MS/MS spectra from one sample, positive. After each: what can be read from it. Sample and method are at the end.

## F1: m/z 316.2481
57.070 [525] (C4H9+)
58.065 [290]
60.081 [565] (C3H10N+)
69.069 [235]
71.085 [317]
81.070 [811] (C6H9+)
83.086 [415] (C6H11+)
84.080 [501] (C5H10N+)
85.028 [5527] (C4H5O2+)
85.065 [741] (C5H9O+)
95.086 [388]
99.044 [443] (C5H7O2+)
102.091 [5210] (C5H12NO+)
115.039 [625] (C5H7O3+)
123.117 [1985] (C9H15+)
128.107 [321]
140.115 [416]
144.066 [313]
154.159 [320]
159.065 [2311] (C7H11O4+)
176.091 [2803] (C7H14NO4+)
184.170 [873] (C11H22NO+)
216.123 [10000] (C10H18NO4+)
257.173 [385]
316.247 [547] (C17H34NO4+ precursor)
Identity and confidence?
Level 3: CAR 10:0 | C17H33NO4 | [M+H]+. tR 10.5 min.

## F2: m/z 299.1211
53.049 [588]
57.070 [1385] (C4H9+)
69.033 [810] (C4H5O+)
91.057 [767] (C4H11S+)
109.101 [1274] (C8H13+)
115.054 [1019] (C9H7+)
117.069 [4832] (C9H9+)
135.080 [1371] (C9H11O+)
138.049 [596]
161.029 [582]
161.047 [527]
163.032 [2634] (C8H7N2S+)
164.040 [1990] (C8H8N2S+•)
165.048 [7505] (C8H9N2S+)
195.138 [1104]
271.258 [623]
280.922 [626]
281.051 [1467]
281.110 [10000] (C17H17N2S+)
283.030 [812]
Identity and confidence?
Ion C17H19N2OS+, likely [M+H]+ of C17H18N2OS; structure open. Class: Benzimidazoles. tR 10.7 min.
Structure candidates for C17H18N2OS [M+H]+, most likely first: 0.23 Cc1ccc2nc(SCC(C)(O)c3ccccc3)[nH]c2c1; 0.77 other

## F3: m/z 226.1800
55.018 [1173] (C3H3O+)
55.054 [10000] (C4H7+)
57.070 [261]
67.054 [279]
69.070 [634] (C5H9+)
73.028 [2140] (C3H5O2+)
81.070 [380]
83.085 [5288] (C6H11+)
84.960 [317]
95.085 [513] (C7H11+)
107.086 [329]
109.101 [572] (C8H13+)
121.101 [316]
Annotation?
Composition C13H24NO2+; not identified further. tR 10.7 min.

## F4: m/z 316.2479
54.047 [410]
57.070 [724] (C4H9+)
60.081 [754] (C3H10N+)
62.060 [512] (C2H8NO+)
81.070 [1204] (C6H9+)
83.085 [541] (C6H11+)
85.028 [10000] (C4H5O2+)
85.065 [812] (C5H9O+)
95.085 [386]
102.091 [6367] (C5H12NO+)
115.039 [638] (C5H7O3+)
123.117 [2708] (C9H15+)
128.107 [409] (C7H14NO+)
140.115 [414]
159.065 [2104] (C7H11O4+)
176.092 [3083] (C7H14NO4+)
216.123 [9775] (C10H18NO4+)
216.909 [580]
316.249 [1255] (C17H34NO4+ precursor)
Best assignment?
Composition C17H34NO4+; not identified further. Class: Fatty Acyls. tR 10.9 min.

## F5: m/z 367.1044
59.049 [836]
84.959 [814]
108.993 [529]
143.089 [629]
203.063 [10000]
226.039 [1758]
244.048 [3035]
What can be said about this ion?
Unassigned. tR 11.0 min.

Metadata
Sample origin: Homo sapiens
MS platform: Orbitrap Eclipse
Material: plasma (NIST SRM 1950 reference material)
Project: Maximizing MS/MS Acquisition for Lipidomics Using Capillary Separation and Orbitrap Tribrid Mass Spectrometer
Keywords: lipidomics, nanoLC, tribrid instrument
